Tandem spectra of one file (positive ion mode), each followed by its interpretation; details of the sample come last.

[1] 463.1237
301.071[5] (C16H13O6+)
313.071[24] (C17H13O6+)
325.071[7] (C18H13O6+)
343.081[82] (C18H15O7+)
353.102[4] (C20H17O6+)
367.081[20] (C20H15O7+ loss of C2H8O4)
373.092[13] (C19H17O8+ loss of C3H6O3)
381.097[8] (C21H17O7+ loss of CH6O4)
397.092[27] (C21H17O8+ loss of CH6O3)
409.092[18] (C22H17O8+ loss of 3 H2O)
427.102[61] (C22H19O9+ loss of 2 H2O)
445.113[76] (C22H21O10+ loss of H2O)
463.124[100] (C22H23O11+ precursor)
Annotation: Ion formula C22H23O11+; adduct and structure open. Class: Flavonoids. Confidence 1.00. Retention time: 6.2 min.

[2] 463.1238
301.071[5] (C16H13O6+)
313.071[19] (C17H13O6+)
325.070[5] (C18H13O6+)
343.081[78] (C18H15O7+)
353.102[4] (C20H17O6+)
367.081[18] (C20H15O7+ loss of C2H8O4)
373.092[13] (C19H17O8+ loss of C3H6O3)
381.097[8] (C21H17O7+ loss of CH6O4)
397.092[24] (C21H17O8+ loss of CH6O3)
409.092[16] (C22H17O8+ loss of 3 H2O)
427.102[59] (C22H19O9+ loss of 2 H2O)
445.113[68] (C22H21O10+ loss of H2O)
463.123[100] (C22H23O11+ precursor)
Annotation: Ion formula C22H23O11+; adduct and structure open. Class: Flavonoids. Confidence 1.00. Retention time: 6.1 min.

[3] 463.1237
301.071[6] (C16H13O6+)
313.070[23] (C17H13O6+)
325.070[6] (C18H13O6+)
343.081[79] (C18H15O7+)
353.102[5] (C20H17O6+)
367.081[19] (C20H15O7+ loss of C2H8O4)
373.091[12] (C19H17O8+ loss of C3H6O3)
381.097[8] (C21H17O7+ loss of CH6O4)
385.092[4] (C20H17O8+ loss of C2H6O3)
397.092[23] (C21H17O8+ loss of CH6O3)
409.092[17] (C22H17O8+ loss of 3 H2O)
427.102[62] (C22H19O9+ loss of 2 H2O)
445.113[74] (C22H21O10+ loss of H2O)
463.123[100] (C22H23O11+ precursor)
Annotation: Ion formula C22H23O11+; adduct and structure open. Class: Flavonoids. Confidence 1.00. Retention time: 6.1 min.

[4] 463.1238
301.071[5] (C16H13O6+)
313.071[21] (C17H13O6+)
325.070[6] (C18H13O6+)
343.081[80] (C18H15O7+)
353.102[4] (C20H17O6+)
367.081[19] (C20H15O7+ loss of C2H8O4)
373.091[13] (C19H17O8+ loss of C3H6O3)
381.097[9] (C21H17O7+ loss of CH6O4)
397.092[25] (C21H17O8+ loss of CH6O3)
409.092[17] (C22H17O8+ loss of 3 H2O)
427.102[61] (C22H19O9+ loss of 2 H2O)
445.113[73] (C22H21O10+ loss of H2O)
463.123[100] (C22H23O11+ precursor)
Annotation: Ion formula C22H23O11+; adduct and structure open. Class: Flavonoids. Confidence 1.00. Retention time: 6.1 min.

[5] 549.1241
301.071[14] (C16H13O6+)
313.070[47] (C17H13O6+)
325.071[28] (C18H13O6+)
341.065[7] (C18H13O7+)
343.081[68] (C18H15O7+)
355.081[9] (C19H15O7+)
367.082[26] (C20H15O7+)
381.096[8] (C21H17O7+)
385.091[12] (C20H17O8+)
391.081[8] (C22H15O7+)
397.093[21] (C21H17O8+)
409.091[25] (C22H17O8+)
427.103[50] (C22H19O9+)
439.102[6] (C23H19O9+)
445.113[26] (C22H21O10+)
469.113[16] (C24H21O10+ loss of CH4O4)
483.091[13] (C24H19O11+ loss of CH6O3)
487.126[15]
505.134[11] (C24H25O12+ loss of CO2)
513.103[9] (C25H21O12+ loss of 2 H2O)
531.113[28] (C25H23O13+ loss of H2O)
549.124[100] (C25H25O14+ precursor)
Annotation: Likely formula C25H24O14 ([M+H]+, ion C25H25O14+). Class: Flavonoids. Confidence 1.00. Retention time: 6.2 min.

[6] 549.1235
301.071[18] (C16H13O6+)
313.071[42] (C17H13O6+)
325.070[27] (C18H13O6+)
341.065[10] (C18H13O7+)
343.081[72] (C18H15O7+)
367.081[27] (C20H15O7+)
379.081[7] (C21H15O7+)
381.098[6] (C21H17O7+)
385.090[9] (C20H17O8+)
391.080[7] (C22H15O7+)
397.091[15] (C21H17O8+)
409.092[27] (C22H17O8+)
427.102[42] (C22H19O9+)
429.083[6] (C21H17O10+)
445.112[22] (C22H21O10+)
469.113[16] (C24H21O10+ loss of CH4O4)
483.090[10] (C24H19O11+ loss of CH6O3)
487.124[15] (C24H23O11+ loss of CH2O3)
505.133[7] (C24H25O12+ loss of CO2)
513.103[7] (C25H21O12+ loss of 2 H2O)
531.113[26] (C25H23O13+ loss of H2O)
549.123[100] (C25H25O14+ precursor)
Annotation: Likely formula C25H24O14 ([M+H]+, ion C25H25O14+). Class: Flavonoids. Confidence 1.00. Retention time: 6.0 min.

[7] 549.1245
301.070[14] (C16H13O6+)
313.070[46] (C17H13O6+)
325.071[31] (C18H13O6+)
341.065[10] (C18H13O7+)
343.081[66] (C18H15O7+)
355.080[8] (C19H15O7+)
367.081[26] (C20H15O7+)
381.095[7]
385.091[10] (C20H17O8+)
391.081[7] (C22H15O7+)
397.092[22] (C21H17O8+)
409.093[24] (C22H17O8+)
427.102[45] (C22H19O9+)
439.101[6] (C23H19O9+)
445.114[21] (C22H21O10+)
469.114[15] (C24H21O10+ loss of CH4O4)
483.088[14]
487.123[15] (C24H23O11+ loss of CH2O3)
505.134[7] (C24H25O12+ loss of CO2)
513.103[8] (C25H21O12+ loss of 2 H2O)
531.112[29] (C25H23O13+ loss of H2O)
549.124[100] (C25H25O14+ precursor)
Annotation: Likely formula C25H24O14 ([M+H]+, ion C25H25O14+). Class: Flavonoids. Confidence 1.00. Retention time: 6.2 min.

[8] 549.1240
137.060[14] (C8H9O2+)
301.071[18] (C16H13O6+)
313.071[45] (C17H13O6+)
325.071[31] (C18H13O6+)
341.065[11] (C18H13O7+)
343.081[76] (C18H15O7+)
355.080[7] (C19H15O7+)
367.081[27] (C20H15O7+)
373.091[7] (C19H17O8+)
379.080[9] (C21H15O7+)
385.091[8] (C20H17O8+)
397.092[22] (C21H17O8+)
409.093[20] (C22H17O8+)
427.103[54] (C22H19O9+)
439.101[7] (C23H19O9+)
445.113[26] (C22H21O10+)
469.113[18] (C24H21O10+ loss of CH4O4)
483.096[14]
487.122[21] (C24H23O11+ loss of CH2O3)
505.136[13] (C24H25O12+ loss of CO2)
531.114[30] (C25H23O13+ loss of H2O)
549.123[100] (C25H25O14+ precursor)
Annotation: Likely formula C25H24O14 ([M+H]+, ion C25H25O14+). Class: Flavonoids. Confidence 1.00. Retention time: 6.1 min.

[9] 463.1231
301.071[6] (C16H13O6+)
313.071[23] (C17H13O6+)
325.070[7] (C18H13O6+)
343.081[84] (C18H15O7+)
353.101[4] (C20H17O6+)
367.081[20] (C20H15O7+ loss of C2H8O4)
373.092[13] (C19H17O8+ loss of C3H6O3)
381.097[10] (C21H17O7+ loss of CH6O4)
397.092[25] (C21H17O8+ loss of CH6O3)
409.092[15] (C22H17O8+ loss of 3 H2O)
427.102[66] (C22H19O9+ loss of 2 H2O)
445.113[75] (C22H21O10+ loss of H2O)
463.123[100] (C22H23O11+ precursor)
Annotation: Ion formula C22H23O11+; adduct and structure open. Class: Flavonoids. Confidence 1.00. Retention time: 6.0 min.

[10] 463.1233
301.071[6] (C16H13O6+)
313.071[21] (C17H13O6+)
325.070[5] (C18H13O6+)
343.081[81] (C18H15O7+)
353.102[4] (C20H17O6+)
367.081[19] (C20H15O7+ loss of C2H8O4)
373.092[11] (C19H17O8+ loss of C3H6O3)
381.097[9] (C21H17O7+ loss of CH6O4)
397.092[24] (C21H17O8+ loss of CH6O3)
409.092[18] (C22H17O8+ loss of 3 H2O)
427.102[59] (C22H19O9+ loss of 2 H2O)
445.113[71] (C22H21O10+ loss of H2O)
463.124[100] (C22H23O11+ precursor)
Annotation: Ion formula C22H23O11+; adduct and structure open. Class: Flavonoids. Confidence 1.00. Retention time: 6.0 min.

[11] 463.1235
301.071[5] (C16H13O6+)
313.070[20] (C17H13O6+)
325.071[5] (C18H13O6+)
343.081[81] (C18H15O7+)
353.101[5] (C20H17O6+)
367.081[18] (C20H15O7+ loss of C2H8O4)
373.092[12] (C19H17O8+ loss of C3H6O3)
381.097[8] (C21H17O7+ loss of CH6O4)
385.091[3] (C20H17O8+ loss of C2H6O3)
397.091[25] (C21H17O8+ loss of CH6O3)
409.092[15] (C22H17O8+ loss of 3 H2O)
427.102[61] (C22H19O9+ loss of 2 H2O)
445.113[73] (C22H21O10+ loss of H2O)
463.123[100] (C22H23O11+ precursor)
Annotation: Ion formula C22H23O11+; adduct and structure open. Class: Flavonoids. Confidence 1.00. Retention time: 6.1 min.

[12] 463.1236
301.070[4] (C16H13O6+)
313.070[21] (C17H13O6+)
325.071[6] (C18H13O6+)
343.081[77] (C18H15O7+)
353.101[5] (C20H17O6+)
367.081[18] (C20H15O7+ loss of C2H8O4)
373.092[12] (C19H17O8+ loss of C3H6O3)
381.097[8] (C21H17O7+ loss of CH6O4)
397.092[24] (C21H17O8+ loss of CH6O3)
409.091[14] (C22H17O8+ loss of 3 H2O)
427.102[60] (C22H19O9+ loss of 2 H2O)
445.113[71] (C22H21O10+ loss of H2O)
463.123[100] (C22H23O11+ precursor)
Annotation: Ion formula C22H23O11+; adduct and structure open. Class: Flavonoids. Confidence 1.00. Retention time: 6.2 min.

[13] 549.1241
137.060[9] (C8H9O2+)
301.070[16] (C16H13O6+)
313.070[40] (C17H13O6+)
325.071[25] (C18H13O6+)
341.065[10] (C18H13O7+)
343.081[70] (C18H15O7+)
367.081[28] (C20H15O7+)
379.081[7] (C21H15O7+)
381.096[6] (C21H17O7+)
385.091[7] (C20H17O8+)
397.093[17] (C21H17O8+)
409.092[23] (C22H17O8+)
427.103[47] (C22H19O9+)
439.102[6] (C23H19O9+)
445.113[24] (C22H21O10+)
469.112[13] (C24H21O10+ loss of CH4O4)
483.090[8] (C24H19O11+ loss of CH6O3)
487.121[13]
505.133[9] (C24H25O12+ loss of CO2)
513.102[8] (C25H21O12+ loss of 2 H2O)
531.115[25] (C25H23O13+ loss of H2O)
549.123[100] (C25H25O14+ precursor)
Annotation: Likely formula C25H24O14 ([M+H]+, ion C25H25O14+). Class: Flavonoids. Confidence 1.00. Retention time: 6.1 min.

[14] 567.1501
105.034[40] (C7H5O+)
301.070[4] (C16H13O6+)
313.071[39] (C17H13O6+)
325.071[12] (C18H13O6+)
341.066[6] (C18H13O7+)
343.081[100] (C18H15O7+)
353.103[7] (C20H17O6+)
367.082[9] (C20H15O7+)
379.081[7] (C21H15O7+)
381.097[9] (C21H17O7+)
391.082[5] (C22H15O7+)
397.092[23] (C21H17O8+)
409.093[23] (C22H17O8+)
427.102[62] (C22H19O9+)
531.129[6] (C29H23O10+ loss of 2 H2O)
549.141[28] (C29H25O11+ loss of H2O)
567.150[65] (C29H27O12+ precursor)
Annotation: Likely formula C29H26O12 ([M+H]+, ion C29H27O12+). Class: Flavonoids. Confidence 0.99. Retention time: 6.1 min.

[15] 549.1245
301.070[22] (C16H13O6+)
313.070[53] (C17H13O6+)
325.070[32] (C18H13O6+)
341.065[10] (C18H13O7+)
343.081[75] (C18H15O7+)
355.080[9] (C19H15O7+)
367.081[39] (C20H15O7+)
373.091[7] (C19H17O8+)
379.081[8] (C21H15O7+)
385.092[12] (C20H17O8+)
391.081[12] (C22H15O7+)
397.093[20] (C21H17O8+)
409.093[30] (C22H17O8+)
427.103[60] (C22H19O9+)
445.112[25] (C22H21O10+)
469.113[14] (C24H21O10+ loss of CH4O4)
483.090[15] (C24H19O11+ loss of CH6O3)
487.124[16] (C24H23O11+ loss of CH2O3)
505.132[15] (C24H25O12+ loss of CO2)
513.101[8] (C25H21O12+ loss of 2 H2O)
531.114[33] (C25H23O13+ loss of H2O)
549.123[100] (C25H25O14+ precursor)
Annotation: Likely formula C25H24O14 ([M+H]+, ion C25H25O14+). Class: Flavonoids. Confidence 1.00. Retention time: 6.1 min.

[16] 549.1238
301.071[15] (C16H13O6+)
313.071[43] (C17H13O6+)
325.071[26] (C18H13O6+)
341.064[9] (C18H13O7+)
343.081[65] (C18H15O7+)
367.081[28] (C20H15O7+)
373.091[7] (C19H17O8+)
379.080[8] (C21H15O7+)
385.091[11] (C20H17O8+)
391.080[7] (C22H15O7+)
397.092[18] (C21H17O8+)
409.092[26] (C22H17O8+)
427.102[48] (C22H19O9+)
439.103[8] (C23H19O9+)
445.113[16] (C22H21O10+)
469.114[18] (C24H21O10+ loss of CH4O4)
483.092[10] (C24H19O11+ loss of CH6O3)
487.122[11] (C24H23O11+ loss of CH2O3)
505.132[12] (C24H25O12+ loss of CO2)
513.104[8] (C25H21O12+ loss of 2 H2O)
531.114[25] (C25H23O13+ loss of H2O)
549.124[100] (C25H25O14+ precursor)
Annotation: Likely formula C25H24O14 ([M+H]+, ion C25H25O14+). Class: Flavonoids. Confidence 1.00. Retention time: 6.0 min.

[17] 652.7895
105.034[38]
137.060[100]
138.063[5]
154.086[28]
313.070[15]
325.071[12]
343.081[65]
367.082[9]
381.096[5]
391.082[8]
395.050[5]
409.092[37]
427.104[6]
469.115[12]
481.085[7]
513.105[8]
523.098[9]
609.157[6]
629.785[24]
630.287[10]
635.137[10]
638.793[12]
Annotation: No annotation. Retention time: 6.0 min.

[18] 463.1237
301.071[4] (C16H13O6+)
313.070[21] (C17H13O6+)
325.070[5] (C18H13O6+)
343.081[76] (C18H15O7+)
353.102[4] (C20H17O6+)
367.081[19] (C20H15O7+ loss of C2H8O4)
373.092[14] (C19H17O8+ loss of C3H6O3)
381.097[8] (C21H17O7+ loss of CH6O4)
397.092[24] (C21H17O8+ loss of CH6O3)
409.091[17] (C22H17O8+ loss of 3 H2O)
427.102[58] (C22H19O9+ loss of 2 H2O)
445.113[70] (C22H21O10+ loss of H2O)
463.123[100] (C22H23O11+ precursor)
Annotation: Ion formula C22H23O11+; adduct and structure open. Class: Flavonoids. Confidence 1.00. Retention time: 6.1 min.

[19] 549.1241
301.070[14] (C16H13O6+)
313.070[47] (C17H13O6+)
325.070[31] (C18H13O6+)
341.066[11] (C18H13O7+)
343.081[72] (C18H15O7+)
355.081[10] (C19H15O7+)
367.081[29] (C20H15O7+)
379.081[7] (C21H15O7+)
381.095[7] (C21H17O7+)
385.092[10] (C20H17O8+)
391.081[8] (C22H15O7+)
397.092[17] (C21H17O8+)
409.092[25] (C22H17O8+)
427.102[45] (C22H19O9+)
445.113[21] (C22H21O10+)
469.109[17]
483.093[11] (C24H19O11+ loss of CH6O3)
487.122[18] (C24H23O11+ loss of CH2O3)
505.132[12] (C24H25O12+ loss of CO2)
513.103[6] (C25H21O12+ loss of 2 H2O)
531.115[27] (C25H23O13+ loss of H2O)
549.124[100] (C25H25O14+ precursor)
Annotation: Likely formula C25H24O14 ([M+H]+, ion C25H25O14+). Class: Flavonoids. Confidence 1.00. Retention time: 6.1 min.

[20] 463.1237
301.071[5] (C16H13O6+)
313.071[23] (C17H13O6+)
325.070[7] (C18H13O6+)
343.081[82] (C18H15O7+)
353.102[5] (C20H17O6+)
367.081[21] (C20H15O7+ loss of C2H8O4)
373.092[12] (C19H17O8+ loss of C3H6O3)
381.097[9] (C21H17O7+ loss of CH6O4)
385.091[3] (C20H17O8+ loss of C2H6O3)
397.092[26] (C21H17O8+ loss of CH6O3)
409.092[17] (C22H17O8+ loss of 3 H2O)
427.103[62] (C22H19O9+ loss of 2 H2O)
445.113[75] (C22H21O10+ loss of H2O)
463.124[100] (C22H23O11+ precursor)
Annotation: Ion formula C22H23O11+; adduct and structure open. Class: Flavonoids. Confidence 1.00. Retention time: 6.2 min.

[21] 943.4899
71.050[10] (C4H7O+)
83.050[5] (C5H7O+)
85.029[27] (C4H5O2+)
95.086[6] (C7H11+)
109.101[7] (C8H13+)
111.044[9] (C6H7O2+)
129.055[18] (C6H9O3+)
141.018[24] (C6H5O4+)
147.065[9] (C6H11O4+)
149.132[8] (C11H17+)
159.029[8] (C6H7O5+)
163.060[8] (C6H11O5+)
177.164[9] (C13H21+)
189.164[7] (C14H21+)
203.179[6] (C15H23+)
217.158[7] (C15H21O+)
247.170[10] (C16H23O2+)
383.295[7] (C26H39O2+)
405.315[16] (C29H41O+)
423.325[62] (C29H43O2+)
441.336[100] (C29H45O3+)
599.361[7]
Annotation: Likely formula C47H74O19 ([M+H]+, ion C47H75O19+). Confidence 0.94. Retention time: 6.1 min.

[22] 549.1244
301.070[18] (C16H13O6+)
313.071[54] (C17H13O6+)
325.071[33] (C18H13O6+)
341.066[7] (C18H13O7+)
343.081[75] (C18H15O7+)
355.082[8] (C19H15O7+)
367.081[27] (C20H15O7+)
373.090[11]
379.080[10] (C21H15O7+)
385.093[7] (C20H17O8+)
397.091[18] (C21H17O8+)
409.092[25] (C22H17O8+)
427.103[50] (C22H19O9+)
439.102[8] (C23H19O9+)
445.112[23] (C22H21O10+)
469.112[16] (C24H21O10+ loss of CH4O4)
483.089[11]
487.125[19] (C24H23O11+ loss of CH2O3)
505.134[10] (C24H25O12+ loss of CO2)
513.104[10] (C25H21O12+ loss of 2 H2O)
531.114[31] (C25H23O13+ loss of H2O)
549.124[100] (C25H25O14+ precursor)
Annotation: Likely formula C25H24O14 ([M+H]+, ion C25H25O14+). Class: Flavonoids. Confidence 1.00. Retention time: 6.1 min.

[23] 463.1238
301.071[6] (C16H13O6+)
313.070[21] (C17H13O6+)
325.071[5] (C18H13O6+)
343.081[79] (C18H15O7+)
353.102[5] (C20H17O6+)
367.081[19] (C20H15O7+ loss of C2H8O4)
373.091[13] (C19H17O8+ loss of C3H6O3)
381.097[8] (C21H17O7+ loss of CH6O4)
397.092[23] (C21H17O8+ loss of CH6O3)
409.092[18] (C22H17O8+ loss of 3 H2O)
427.102[60] (C22H19O9+ loss of 2 H2O)
445.113[70] (C22H21O10+ loss of H2O)
463.123[100] (C22H23O11+ precursor)
Annotation: Ion formula C22H23O11+; adduct and structure open. Class: Flavonoids. Confidence 1.00. Retention time: 6.1 min.

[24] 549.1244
301.071[19] (C16H13O6+)
313.070[46] (C17H13O6+)
325.071[28] (C18H13O6+)
337.070[5] (C19H13O6+)
341.065[12] (C18H13O7+)
343.081[76] (C18H15O7+)
355.082[9] (C19H15O7+)
367.081[29] (C20H15O7+)
373.091[6] (C19H17O8+)
385.092[9] (C20H17O8+)
397.092[22] (C21H17O8+)
409.091[27] (C22H17O8+)
427.102[47] (C22H19O9+)
439.101[7] (C23H19O9+)
445.113[21] (C22H21O10+)
469.113[15] (C24H21O10+ loss of CH4O4)
483.091[11] (C24H19O11+ loss of CH6O3)
487.124[13] (C24H23O11+ loss of CH2O3)
505.133[8] (C24H25O12+ loss of CO2)
513.105[7] (C25H21O12+ loss of 2 H2O)
531.114[25] (C25H23O13+ loss of H2O)
549.124[100] (C25H25O14+ precursor)
Annotation: Likely formula C25H24O14 ([M+H]+, ion C25H25O14+). Class: Flavonoids. Confidence 1.00. Retention time: 6.1 min.

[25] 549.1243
301.071[18] (C16H13O6+)
313.070[46] (C17H13O6+)
325.070[29] (C18H13O6+)
341.065[10] (C18H13O7+)
343.081[68] (C18H15O7+)
355.082[10] (C19H15O7+)
367.081[24] (C20H15O7+)
379.081[7] (C21H15O7+)
381.096[8] (C21H17O7+)
385.092[9] (C20H17O8+)
391.081[7] (C22H15O7+)
397.092[20] (C21H17O8+)
409.091[23] (C22H17O8+)
427.102[47] (C22H19O9+)
445.112[22] (C22H21O10+)
469.113[15] (C24H21O10+ loss of CH4O4)
483.091[15] (C24H19O11+ loss of CH6O3)
487.123[11] (C24H23O11+ loss of CH2O3)
505.134[9] (C24H25O12+ loss of CO2)
513.100[9] (C25H21O12+ loss of 2 H2O)
531.114[28] (C25H23O13+ loss of H2O)
549.124[100] (C25H25O14+ precursor)
Annotation: Likely formula C25H24O14 ([M+H]+, ion C25H25O14+). Class: Flavonoids. Confidence 1.00. Retention time: 6.1 min.

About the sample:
Organism: Cytisus scoparius
MS platform: Orbitrap Fusion
Setting: botanical garden, adult live plants
Title: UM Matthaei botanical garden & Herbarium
Keywords: Plant peptides
